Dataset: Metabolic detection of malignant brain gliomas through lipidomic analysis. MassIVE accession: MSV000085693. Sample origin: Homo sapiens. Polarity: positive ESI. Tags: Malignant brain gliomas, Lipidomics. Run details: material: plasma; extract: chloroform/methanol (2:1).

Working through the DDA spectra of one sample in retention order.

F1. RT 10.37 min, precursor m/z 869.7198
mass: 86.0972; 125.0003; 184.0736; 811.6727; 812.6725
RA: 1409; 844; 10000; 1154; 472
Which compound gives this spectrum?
Unassigned.

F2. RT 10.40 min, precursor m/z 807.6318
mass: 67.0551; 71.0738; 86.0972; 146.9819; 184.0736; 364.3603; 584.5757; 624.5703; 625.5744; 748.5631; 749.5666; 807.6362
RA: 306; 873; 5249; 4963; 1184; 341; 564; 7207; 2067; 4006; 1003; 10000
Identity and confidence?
Ion formula C45H89N2NaO6P+; adduct and structure open. Class: Sphingolipids.
Peaks: 67.0551 = C5H7+ | 86.0972 = C5H12N+ | 146.9819 = C2H5NaO4P+ | 364.3603 = C24H46NO+ | 584.5757 = C38H75NNaO+ | 624.5703 = C40H75NNaO2+ | 748.5631 = C42H80NNaO6P+ | 807.6362 = C45H89N2NaO6P+ precursor

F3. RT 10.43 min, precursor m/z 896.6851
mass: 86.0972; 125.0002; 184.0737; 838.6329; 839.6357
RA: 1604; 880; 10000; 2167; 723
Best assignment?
Unassigned.

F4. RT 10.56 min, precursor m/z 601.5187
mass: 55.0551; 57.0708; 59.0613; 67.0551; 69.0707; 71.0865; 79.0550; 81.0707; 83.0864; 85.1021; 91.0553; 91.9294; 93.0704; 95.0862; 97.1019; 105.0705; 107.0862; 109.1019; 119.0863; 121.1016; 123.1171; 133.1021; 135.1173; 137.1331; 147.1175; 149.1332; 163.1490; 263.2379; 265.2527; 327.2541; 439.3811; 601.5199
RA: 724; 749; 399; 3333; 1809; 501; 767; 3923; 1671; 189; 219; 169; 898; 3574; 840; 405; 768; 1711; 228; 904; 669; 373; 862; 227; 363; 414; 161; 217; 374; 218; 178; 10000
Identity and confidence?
Ion formula C39H69O4+; adduct and structure open.
Peaks: 55.0551 = C4H7+ | 57.0708 = C4H9+ | 67.0551 = C5H7+ | 69.0707 = C5H9+ | 71.0865 = C5H11+ | 79.0550 = C6H7+ | 81.0707 = C6H9+ | 83.0864 = C6H11+ | 85.1021 = C6H13+ | 91.0553 = C7H7+ | 93.0704 = C7H9+ | 95.0862 = C7H11+ | 97.1019 = C7H13+ | 105.0705 = C8H9+ | 107.0862 = C8H11+ | 109.1019 = C8H13+ | 119.0863 = C9H11+ | 121.1016 = C9H13+ | 123.1171 = C9H15+ | 133.1021 = C10H13+ | 135.1173 = C10H15+ | 137.1331 = C10H17+ | 147.1175 = C11H15+ | 149.1332 = C11H17+ | 163.1490 = C12H19+ | 263.2379 = C18H31O+ | 265.2527 = C18H33O+ | 327.2541 = C19H35O4+ | 439.3811 = C27H51O4+ | 601.5199 = C39H69O4+ precursor

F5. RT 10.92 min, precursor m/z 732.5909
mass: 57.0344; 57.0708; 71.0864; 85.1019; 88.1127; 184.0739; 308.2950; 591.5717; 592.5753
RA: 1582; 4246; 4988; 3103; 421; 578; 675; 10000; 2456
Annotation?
Ion formula C41H83NO7P+; adduct and structure open.
Peaks: 57.0344 = C3H5O+ | 57.0708 = C4H9+ | 71.0864 = C5H11+ | 85.1019 = C6H13+ | 88.1127 = C5H14N+ | 184.0739 = C5H15NO4P+ | 308.2950 = C20H38NO+ | 591.5717 = C39H75O3+

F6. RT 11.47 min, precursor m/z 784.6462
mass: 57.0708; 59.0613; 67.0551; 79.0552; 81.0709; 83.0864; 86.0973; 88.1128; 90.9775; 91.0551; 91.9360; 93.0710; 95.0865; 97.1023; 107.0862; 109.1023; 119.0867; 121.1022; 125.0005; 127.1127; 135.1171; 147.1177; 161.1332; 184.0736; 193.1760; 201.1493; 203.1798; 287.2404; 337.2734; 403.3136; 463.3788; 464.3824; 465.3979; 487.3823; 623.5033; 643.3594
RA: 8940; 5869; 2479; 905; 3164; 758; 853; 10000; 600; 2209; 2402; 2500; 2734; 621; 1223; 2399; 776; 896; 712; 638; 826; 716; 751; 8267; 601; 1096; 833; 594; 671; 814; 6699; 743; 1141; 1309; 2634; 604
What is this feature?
Precursor ion composition C49H86NO6+; no structure assigned.
Peaks: 57.0708 = C4H9+ | 67.0551 = C5H7+ | 79.0552 = C6H7+ | 81.0709 = C6H9+ | 83.0864 = C6H11+ | 86.0973 = C5H12N+ | 88.1128 = C5H14N+ | 91.0551 = C7H7+ | 93.0710 = C7H9+ | 95.0865 = C7H11+ | 97.1023 = C7H13+ | 107.0862 = C8H11+ | 109.1023 = C8H13+ | 119.0867 = C9H11+ | 121.1022 = C9H13+ | 127.1127 = C8H15O+ | 135.1171 = C10H15+ | 147.1177 = C11H15+ | 161.1332 = C12H17+ | 184.0736 = C9H12O4+• | 201.1493 = C11H21O3+ | 203.1798 = C15H23+ | 463.3788 = C29H51O4+ | 465.3979 = C29H53O4+ | 487.3823 = C31H51O4+ | 623.5033 = C41H67O4+

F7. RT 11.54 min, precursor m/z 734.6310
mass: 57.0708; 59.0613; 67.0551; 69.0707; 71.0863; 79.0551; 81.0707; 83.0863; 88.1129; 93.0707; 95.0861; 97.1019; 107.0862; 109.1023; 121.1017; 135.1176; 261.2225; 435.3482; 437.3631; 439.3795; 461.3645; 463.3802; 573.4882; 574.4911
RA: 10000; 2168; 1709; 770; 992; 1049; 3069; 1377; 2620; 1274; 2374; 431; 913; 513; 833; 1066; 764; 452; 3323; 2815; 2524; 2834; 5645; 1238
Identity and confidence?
Ion formula C45H84NO6+; adduct and structure open.
Peaks: 57.0708 = C4H9+ | 67.0551 = C5H7+ | 69.0707 = C5H9+ | 71.0863 = C5H11+ | 79.0551 = C6H7+ | 81.0707 = C6H9+ | 83.0863 = C6H11+ | 93.0707 = C7H9+ | 95.0861 = C7H11+ | 97.1019 = C7H13+ | 107.0862 = C8H11+ | 109.1023 = C8H13+ | 121.1017 = C9H13+ | 135.1176 = C10H15+ | 261.2225 = C18H29O+ | 435.3482 = C27H47O4+ | 437.3631 = C27H49O4+ | 439.3795 = C27H51O4+ | 461.3645 = C29H49O4+ | 463.3802 = C29H51O4+ | 573.4882 = C37H65O4+

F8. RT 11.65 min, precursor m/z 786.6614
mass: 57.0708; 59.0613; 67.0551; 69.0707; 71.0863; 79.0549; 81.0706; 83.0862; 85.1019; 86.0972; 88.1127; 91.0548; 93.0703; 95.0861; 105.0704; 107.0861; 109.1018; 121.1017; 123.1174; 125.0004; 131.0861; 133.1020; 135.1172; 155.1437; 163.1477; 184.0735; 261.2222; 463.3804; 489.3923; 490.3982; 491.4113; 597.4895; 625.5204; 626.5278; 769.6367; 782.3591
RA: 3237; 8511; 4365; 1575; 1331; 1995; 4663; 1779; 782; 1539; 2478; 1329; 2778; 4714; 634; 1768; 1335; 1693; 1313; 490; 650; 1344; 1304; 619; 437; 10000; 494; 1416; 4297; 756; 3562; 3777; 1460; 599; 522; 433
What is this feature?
Formula only (level 4): ion C49H88NO6+; adduct uncertain.
Peaks: 57.0708 = C4H9+ | 67.0551 = C5H7+ | 69.0707 = C5H9+ | 71.0863 = C5H11+ | 79.0549 = C6H7+ | 81.0706 = C6H9+ | 83.0862 = C6H11+ | 85.1019 = C6H13+ | 86.0972 = C5H12N+ | 88.1127 = C5H14N+ | 91.0548 = C7H7+ | 93.0703 = C7H9+ | 95.0861 = C7H11+ | 105.0704 = C8H9+ | 107.0861 = C8H11+ | 109.1018 = C8H13+ | 121.1017 = C9H13+ | 123.1174 = C9H15+ | 131.0861 = C10H11+ | 133.1020 = C10H13+ | 135.1172 = C10H15+ | 155.1437 = C10H19O+ | 184.0735 = C9H12O4+• | 261.2222 = C18H29O+ | 463.3804 = C29H51O4+ | 491.4113 = C31H55O4+ | 597.4895 = C39H65O4+ | 625.5204 = C41H69O4+ | 769.6367 = C49H85O6+

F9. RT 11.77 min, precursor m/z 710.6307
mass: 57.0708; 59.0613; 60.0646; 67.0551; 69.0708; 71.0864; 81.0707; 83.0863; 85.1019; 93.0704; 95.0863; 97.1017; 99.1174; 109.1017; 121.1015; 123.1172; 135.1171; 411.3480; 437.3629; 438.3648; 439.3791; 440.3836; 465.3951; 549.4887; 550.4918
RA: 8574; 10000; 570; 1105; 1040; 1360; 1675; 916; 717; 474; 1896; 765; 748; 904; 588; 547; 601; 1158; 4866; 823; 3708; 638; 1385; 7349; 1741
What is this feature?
triacylglycerol; TG 40:1; C43H80O6; [M+NH4]+.
Peaks: 57.0708 = C4H9+ | 67.0551 = C5H7+ | 69.0708 = C5H9+ | 71.0864 = C5H11+ | 81.0707 = C6H9+ | 83.0863 = C6H11+ | 85.1019 = C6H13+ | 93.0704 = C7H9+ | 95.0863 = C7H11+ | 97.1017 = C7H13+ | 99.1174 = C7H15+ | 109.1017 = C8H13+ | 121.1015 = C9H13+ | 123.1172 = C9H15+ | 135.1171 = C10H15+ | 411.3480 = C25H47O4+ | 437.3629 = C27H49O4+ | 439.3791 = C27H51O4+ | 465.3951 = C29H53O4+ | 549.4887 = C35H65O4+

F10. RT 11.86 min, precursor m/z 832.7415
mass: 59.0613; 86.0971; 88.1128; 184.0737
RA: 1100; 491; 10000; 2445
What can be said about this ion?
Ion formula C52H98NO6+; adduct and structure open. Class: Glycerolipids.
Peaks: 184.0737 = C9H12O4+•

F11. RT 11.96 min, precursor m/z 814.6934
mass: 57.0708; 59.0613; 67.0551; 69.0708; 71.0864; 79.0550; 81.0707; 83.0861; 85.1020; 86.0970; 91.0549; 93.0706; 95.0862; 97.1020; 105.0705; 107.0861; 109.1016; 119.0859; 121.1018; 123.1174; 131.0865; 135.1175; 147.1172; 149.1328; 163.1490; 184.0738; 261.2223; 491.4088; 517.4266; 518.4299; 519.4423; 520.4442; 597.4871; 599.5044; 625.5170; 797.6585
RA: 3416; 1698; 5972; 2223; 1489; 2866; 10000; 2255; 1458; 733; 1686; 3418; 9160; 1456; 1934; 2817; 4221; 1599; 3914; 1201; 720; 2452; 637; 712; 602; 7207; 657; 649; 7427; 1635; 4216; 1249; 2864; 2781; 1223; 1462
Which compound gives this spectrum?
triacylglycerol; TG 48:5; C51H88O6; [M+NH4]+.
Peaks: 57.0708 = C4H9+ | 67.0551 = C5H7+ | 69.0708 = C5H9+ | 71.0864 = C5H11+ | 79.0550 = C6H7+ | 81.0707 = C6H9+ | 83.0861 = C6H11+ | 85.1020 = C6H13+ | 91.0549 = C7H7+ | 93.0706 = C7H9+ | 95.0862 = C7H11+ | 97.1020 = C7H13+ | 105.0705 = C8H9+ | 107.0861 = C8H11+ | 109.1016 = C8H13+ | 119.0859 = C9H11+ | 121.1018 = C9H13+ | 123.1174 = C9H15+ | 131.0865 = C10H11+ | 135.1175 = C10H15+ | 147.1172 = C11H15+ | 149.1328 = C11H17+ | 163.1490 = C12H19+ | 261.2223 = C18H29O+ | 517.4266 = C33H57O4+ | 519.4423 = C33H59O4+ | 599.5044 = C39H67O4+

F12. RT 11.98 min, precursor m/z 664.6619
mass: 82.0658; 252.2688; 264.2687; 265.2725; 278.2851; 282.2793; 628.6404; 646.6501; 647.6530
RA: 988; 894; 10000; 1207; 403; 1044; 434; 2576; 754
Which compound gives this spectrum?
Cer 18:1;O2/25:0, C43H85NO3, [M+H]+; ceramide by its class-specific fragments. Double-bond positions are not determined.
Peaks: 82.0658 = C5H8N+ | 252.2688 = C17H34N+ | 264.2687 = C18H34N+ | 278.2851 = C19H36N+ | 282.2793 = C18H36NO+ | 628.6404 = C43H82NO+ | 646.6501 = C43H84NO2+

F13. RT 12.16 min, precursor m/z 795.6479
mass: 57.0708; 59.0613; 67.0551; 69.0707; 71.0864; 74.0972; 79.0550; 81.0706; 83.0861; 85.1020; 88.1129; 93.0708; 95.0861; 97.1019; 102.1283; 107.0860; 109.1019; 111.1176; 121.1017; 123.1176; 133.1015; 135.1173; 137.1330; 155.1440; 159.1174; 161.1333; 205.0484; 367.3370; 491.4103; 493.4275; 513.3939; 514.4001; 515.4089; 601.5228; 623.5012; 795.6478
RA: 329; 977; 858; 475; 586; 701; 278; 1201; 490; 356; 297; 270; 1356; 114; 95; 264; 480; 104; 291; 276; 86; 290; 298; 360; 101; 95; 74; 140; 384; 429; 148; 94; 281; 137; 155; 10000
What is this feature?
Ion formula probably C49H88NaO6+.
Peaks: 57.0708 = C4H9+ | 67.0551 = C5H7+ | 69.0707 = C5H9+ | 71.0864 = C5H11+ | 79.0550 = C6H7+ | 81.0706 = C6H9+ | 83.0861 = C6H11+ | 85.1020 = C6H13+ | 93.0708 = C7H9+ | 95.0861 = C7H11+ | 97.1019 = C7H13+ | 107.0860 = C8H11+ | 109.1019 = C8H13+ | 111.1176 = C8H15+ | 121.1017 = C9H13+ | 123.1176 = C9H15+ | 133.1015 = C10H13+ | 135.1173 = C10H15+ | 137.1330 = C10H17+ | 155.1440 = C10H19O+ | 159.1174 = C12H15+ | 161.1333 = C12H17+ | 205.0484 = C9H10NaO4+ | 515.4089 = C31H56NaO4+ | 601.5228 = C39H69O4+ | 623.5012 = C39H68NaO4+ | 795.6478 = C49H88NaO6+ precursor

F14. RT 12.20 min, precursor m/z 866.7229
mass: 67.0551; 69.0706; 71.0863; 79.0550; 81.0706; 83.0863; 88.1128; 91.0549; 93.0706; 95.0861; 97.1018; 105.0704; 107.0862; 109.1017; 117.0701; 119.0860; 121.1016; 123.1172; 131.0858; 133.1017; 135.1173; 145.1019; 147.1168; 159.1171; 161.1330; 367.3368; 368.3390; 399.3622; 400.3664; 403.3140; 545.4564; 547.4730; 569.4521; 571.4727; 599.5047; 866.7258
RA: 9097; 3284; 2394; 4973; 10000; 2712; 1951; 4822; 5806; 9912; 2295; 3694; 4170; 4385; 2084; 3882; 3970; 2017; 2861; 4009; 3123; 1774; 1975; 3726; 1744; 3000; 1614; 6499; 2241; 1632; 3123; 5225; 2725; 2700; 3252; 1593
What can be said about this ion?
Ion formula C55H96NO6+; adduct and structure open.
Peaks: 67.0551 = C5H7+ | 69.0706 = C5H9+ | 71.0863 = C5H11+ | 79.0550 = C6H7+ | 81.0706 = C6H9+ | 83.0863 = C6H11+ | 91.0549 = C7H7+ | 93.0706 = C7H9+ | 95.0861 = C7H11+ | 97.1018 = C7H13+ | 105.0704 = C8H9+ | 107.0862 = C8H11+ | 109.1017 = C8H13+ | 117.0701 = C9H9+ | 119.0860 = C9H11+ | 121.1016 = C9H13+ | 123.1172 = C9H15+ | 131.0858 = C10H11+ | 133.1017 = C10H13+ | 135.1173 = C10H15+ | 145.1019 = C11H13+ | 147.1168 = C11H15+ | 159.1171 = C12H15+ | 161.1330 = C12H17+ | 367.3368 = C27H43+ | 399.3622 = C28H47O+ | 545.4564 = C35H61O4+ | 547.4730 = C35H63O4+ | 571.4727 = C37H63O4+ | 599.5047 = C39H67O4+ | 866.7258 = C55H96NO6+ precursor

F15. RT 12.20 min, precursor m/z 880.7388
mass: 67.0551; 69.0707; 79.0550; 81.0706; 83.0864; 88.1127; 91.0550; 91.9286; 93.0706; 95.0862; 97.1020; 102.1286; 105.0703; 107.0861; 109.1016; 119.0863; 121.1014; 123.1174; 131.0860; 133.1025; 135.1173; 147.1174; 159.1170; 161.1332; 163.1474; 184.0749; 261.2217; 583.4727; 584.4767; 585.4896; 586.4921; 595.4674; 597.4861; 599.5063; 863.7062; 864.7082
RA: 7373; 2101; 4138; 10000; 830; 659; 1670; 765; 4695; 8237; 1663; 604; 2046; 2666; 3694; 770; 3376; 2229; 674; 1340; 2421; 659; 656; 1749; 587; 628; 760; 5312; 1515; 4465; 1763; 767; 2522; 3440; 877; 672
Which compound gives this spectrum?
triacylglycerol; TG 53:7; C56H94O6; [M+NH4]+.
Peaks: 67.0551 = C5H7+ | 69.0707 = C5H9+ | 79.0550 = C6H7+ | 81.0706 = C6H9+ | 83.0864 = C6H11+ | 88.1127 = C5H14N+ | 91.0550 = C7H7+ | 93.0706 = C7H9+ | 95.0862 = C7H11+ | 97.1020 = C7H13+ | 102.1286 = C6H16N+ | 105.0703 = C8H9+ | 107.0861 = C8H11+ | 109.1016 = C8H13+ | 119.0863 = C9H11+ | 121.1014 = C9H13+ | 123.1174 = C9H15+ | 131.0860 = C10H11+ | 133.1025 = C10H13+ | 135.1173 = C10H15+ | 147.1174 = C11H15+ | 159.1170 = C12H15+ | 161.1332 = C12H17+ | 261.2217 = C18H29O+ | 583.4727 = C38H63O4+ | 585.4896 = C38H65O4+ | 599.5063 = C39H67O4+ | 864.7082 = C55H94NO6+

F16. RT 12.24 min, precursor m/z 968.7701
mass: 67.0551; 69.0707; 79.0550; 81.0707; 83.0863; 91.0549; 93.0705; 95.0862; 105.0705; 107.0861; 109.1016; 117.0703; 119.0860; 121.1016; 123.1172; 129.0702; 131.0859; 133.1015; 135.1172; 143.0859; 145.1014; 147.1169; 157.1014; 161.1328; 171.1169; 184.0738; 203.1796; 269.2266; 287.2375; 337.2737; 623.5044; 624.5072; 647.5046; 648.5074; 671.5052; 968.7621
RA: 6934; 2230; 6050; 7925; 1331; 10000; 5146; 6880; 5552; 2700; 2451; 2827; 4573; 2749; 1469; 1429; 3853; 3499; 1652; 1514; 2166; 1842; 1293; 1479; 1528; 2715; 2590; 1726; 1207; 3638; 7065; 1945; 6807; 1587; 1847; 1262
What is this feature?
triacylglycerol; TG 60:12; C63H98O6; [M+NH4]+.
Peaks: 67.0551 = C5H7+ | 69.0707 = C5H9+ | 79.0550 = C6H7+ | 81.0707 = C6H9+ | 83.0863 = C6H11+ | 91.0549 = C7H7+ | 93.0705 = C7H9+ | 95.0862 = C7H11+ | 105.0705 = C8H9+ | 107.0861 = C8H11+ | 109.1016 = C8H13+ | 117.0703 = C9H9+ | 119.0860 = C9H11+ | 121.1016 = C9H13+ | 123.1172 = C9H15+ | 129.0702 = C10H9+ | 131.0859 = C10H11+ | 133.1015 = C10H13+ | 135.1172 = C10H15+ | 143.0859 = C11H11+ | 145.1014 = C11H13+ | 147.1169 = C11H15+ | 157.1014 = C12H13+ | 161.1328 = C12H17+ | 171.1169 = C13H15+ | 203.1796 = C15H23+ | 269.2266 = C20H29+ | 287.2375 = C20H31O+ | 337.2737 = C21H37O3+ | 623.5044 = C41H67O4+ | 647.5046 = C43H67O4+ | 671.5052 = C45H67O4+

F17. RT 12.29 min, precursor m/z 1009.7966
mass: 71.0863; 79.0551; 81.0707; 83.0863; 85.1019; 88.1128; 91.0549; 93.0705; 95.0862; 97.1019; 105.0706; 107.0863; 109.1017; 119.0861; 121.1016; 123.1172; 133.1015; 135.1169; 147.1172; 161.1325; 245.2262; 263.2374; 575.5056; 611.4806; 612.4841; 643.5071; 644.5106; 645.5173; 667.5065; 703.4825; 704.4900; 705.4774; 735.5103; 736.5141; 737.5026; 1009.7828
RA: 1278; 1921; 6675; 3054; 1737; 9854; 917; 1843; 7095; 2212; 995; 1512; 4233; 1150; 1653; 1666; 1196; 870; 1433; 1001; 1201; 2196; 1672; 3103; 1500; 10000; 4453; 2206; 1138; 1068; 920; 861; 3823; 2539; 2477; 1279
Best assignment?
Ion formula C65H105N2O6+; adduct and structure open. This ion alone may not settle the call.
Peaks: 71.0863 = C5H11+ | 79.0551 = C6H7+ | 81.0707 = C6H9+ | 83.0863 = C6H11+ | 85.1019 = C6H13+ | 88.1128 = C5H14N+ | 91.0549 = C7H7+ | 93.0705 = C7H9+ | 95.0862 = C7H11+ | 97.1019 = C7H13+ | 105.0706 = C8H9+ | 107.0863 = C8H11+ | 109.1017 = C8H13+ | 119.0861 = C9H11+ | 121.1016 = C9H13+ | 123.1172 = C9H15+ | 133.1015 = C10H13+ | 135.1169 = C10H15+ | 147.1172 = C11H15+ | 161.1325 = C12H17+ | 245.2262 = C18H29+ | 263.2374 = C18H31O+ | 575.5056 = C37H67O4+ | 611.4806 = C38H63N2O4+ | 643.5071 = C39H67N2O5+ | 645.5173 = C46H65N2+ | 667.5065 = C41H67N2O5+ | 703.4825 = C44H65NO6+• | 704.4900 = C44H66NO6+ | 737.5026 = C48H67NO5+•

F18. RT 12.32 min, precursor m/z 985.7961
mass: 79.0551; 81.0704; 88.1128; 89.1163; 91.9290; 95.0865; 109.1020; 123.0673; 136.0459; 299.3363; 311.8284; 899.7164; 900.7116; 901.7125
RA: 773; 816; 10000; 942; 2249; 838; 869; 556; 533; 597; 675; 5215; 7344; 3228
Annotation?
Ion formula C63H105N2O6+; adduct and structure open. This ion alone may not settle the call.
Peaks: 79.0551 = C6H7+ | 81.0704 = C6H9+ | 88.1128 = C5H14N+ | 95.0865 = C7H11+ | 109.1020 = C8H13+ | 899.7164 = C59H95O6+ | 900.7116 = C58H94NO6+
